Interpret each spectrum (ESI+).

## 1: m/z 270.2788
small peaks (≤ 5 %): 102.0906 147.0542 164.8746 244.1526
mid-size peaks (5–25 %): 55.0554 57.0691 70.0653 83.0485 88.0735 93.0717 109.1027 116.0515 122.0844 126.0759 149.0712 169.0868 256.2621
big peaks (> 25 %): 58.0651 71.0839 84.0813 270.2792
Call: Likely formula C17H35NO ([M+H]+, ion C17H36NO+). (p = 0.98). Retention 7.3 min.
Fragment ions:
  270.2792 precursor
  256.2621 C16H34NO+ (loss of CH2)
  102.0906 C5H12NO+
  84.0813 C5H10N+
  83.0485 C5H7O+
  70.0653 C4H8N+
  58.0651 C3H8N+
  57.0691 C4H9+
Structure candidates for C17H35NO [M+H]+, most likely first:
  4-tridecylmorpholine, CCCCCCCCCCCCCN1CCOCC1 29%
  something else 71%

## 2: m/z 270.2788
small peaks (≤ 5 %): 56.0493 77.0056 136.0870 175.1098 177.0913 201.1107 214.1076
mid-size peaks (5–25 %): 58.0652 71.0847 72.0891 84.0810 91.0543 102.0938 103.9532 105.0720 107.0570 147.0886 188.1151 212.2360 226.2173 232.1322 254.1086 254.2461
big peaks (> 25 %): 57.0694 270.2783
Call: Likely formula C17H35NO ([M+H]+, ion C17H36NO+). (p = 0.91). Retention 7.4 min.
Fragment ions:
  270.2783 precursor
  226.2173 C14H28NO+ (loss of C3H8)
  212.2360 C14H30N+ (loss of C3H6O)
  84.0810 C5H10N+
  71.0847 C5H11+
  58.0652 C3H8N+
  57.0694 C4H9+
  56.0493 C3H6N+
Structure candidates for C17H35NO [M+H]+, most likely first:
  4-tridecylmorpholine, CCCCCCCCCCCCCN1CCOCC1 15%
  something else 85%

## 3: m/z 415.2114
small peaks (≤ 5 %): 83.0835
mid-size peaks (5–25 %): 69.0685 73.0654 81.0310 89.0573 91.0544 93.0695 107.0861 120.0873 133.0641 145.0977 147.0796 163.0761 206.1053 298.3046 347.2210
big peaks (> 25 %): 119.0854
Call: Composition C24H31O6+; not identified further. (p = 0.99). Retention 7.3 min.
Fragment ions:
  163.0761 C10H11O2+
  147.0796 C10H11O+
  133.0641 C9H9O+
  119.0854 C9H11+
  107.0861 C8H11+
  93.0695 C7H9+
  91.0544 C7H7+
  73.0654 C4H9O+

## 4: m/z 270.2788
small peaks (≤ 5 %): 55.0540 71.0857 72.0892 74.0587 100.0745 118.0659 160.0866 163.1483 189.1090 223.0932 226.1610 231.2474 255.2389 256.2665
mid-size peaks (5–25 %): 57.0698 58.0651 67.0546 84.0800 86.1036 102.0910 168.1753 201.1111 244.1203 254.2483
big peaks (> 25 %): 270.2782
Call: Composition C17H36NO+; not identified further. (p = 0.95). Retention 7.3 min.
Fragment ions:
  270.2782 precursor
  254.2483 C16H32NO+ (loss of CH4)
  168.1753 C11H22N+
  102.0910 C5H12NO+
  84.0800 C5H10N+
  71.0857 C5H11+
  67.0546 C5H7+
  58.0651 C3H8N+
  57.0698 C4H9+
  55.0540 C4H7+

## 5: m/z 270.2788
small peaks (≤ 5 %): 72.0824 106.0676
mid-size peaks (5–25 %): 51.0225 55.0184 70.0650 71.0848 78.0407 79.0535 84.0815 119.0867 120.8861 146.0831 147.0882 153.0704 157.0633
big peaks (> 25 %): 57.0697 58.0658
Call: Composition C17H36NO+; not identified further. (p = 1.00). Retention 7.3 min.
Fragment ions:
  84.0815 C5H10N+
  79.0535 C6H7+
  71.0848 C5H11+
  70.0650 C4H8N+
  58.0658 C3H8N+
  57.0697 C4H9+
  55.0184 C3H3O+
  51.0225 C4H3+

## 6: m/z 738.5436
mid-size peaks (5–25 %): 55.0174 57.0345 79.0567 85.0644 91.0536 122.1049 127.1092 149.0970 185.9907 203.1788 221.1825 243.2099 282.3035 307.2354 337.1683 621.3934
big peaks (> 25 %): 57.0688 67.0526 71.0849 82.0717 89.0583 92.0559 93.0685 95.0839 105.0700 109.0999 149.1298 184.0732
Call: Lipid: PC O-34:5 (C42H76NO7P, [M+H]+). Retention 7.4 min.
Fragment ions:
  337.1683 C21H23NO3+•
  243.2099 C18H27+
  203.1788 C15H23+
  184.0732 C5H15NO4P+
  105.0700 C8H9+
  91.0536 C7H7+
  85.0644 C5H9O+
  71.0849 C5H11+
  55.0174 C3H3O+

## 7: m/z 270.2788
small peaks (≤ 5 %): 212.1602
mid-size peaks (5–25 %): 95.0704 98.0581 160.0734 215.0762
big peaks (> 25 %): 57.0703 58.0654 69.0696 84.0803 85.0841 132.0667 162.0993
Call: Composition C17H36NO+; not identified further. (p = 0.96). Retention 7.4 min.
Fragment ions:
  84.0803 C5H10N+
  69.0696 C5H9+
  58.0654 C3H8N+
  57.0703 C4H9+

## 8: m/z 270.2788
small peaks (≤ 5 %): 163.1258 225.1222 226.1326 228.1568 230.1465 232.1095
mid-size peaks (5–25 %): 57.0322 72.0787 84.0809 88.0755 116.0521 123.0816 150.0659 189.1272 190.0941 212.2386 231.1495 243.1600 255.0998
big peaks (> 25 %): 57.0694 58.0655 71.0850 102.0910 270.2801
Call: Likely formula C17H35NO ([M+H]+, ion C17H36NO+). (p = 0.96). Retention 7.5 min.
Fragment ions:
  270.2801 precursor
  102.0910 C5H12NO+
  88.0755 C4H10NO+
  84.0809 C5H10N+
  71.0850 C5H11+
  58.0655 C3H8N+
  57.0694 C4H9+
Structure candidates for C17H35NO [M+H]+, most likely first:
  4-tridecylmorpholine, CCCCCCCCCCCCCN1CCOCC1 38%
  4-(10-methyldodecyl)morpholine, CCC(C)CCCCCCCCCN1CCOCC1 4%
  4-(11-methyldodecyl)morpholine, CC(C)CCCCCCCCCCN1CCOCC1 4%
  something else 54%

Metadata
Species: Tunicata
MS platform: 6545 Q-TOF LC/MS
Preparation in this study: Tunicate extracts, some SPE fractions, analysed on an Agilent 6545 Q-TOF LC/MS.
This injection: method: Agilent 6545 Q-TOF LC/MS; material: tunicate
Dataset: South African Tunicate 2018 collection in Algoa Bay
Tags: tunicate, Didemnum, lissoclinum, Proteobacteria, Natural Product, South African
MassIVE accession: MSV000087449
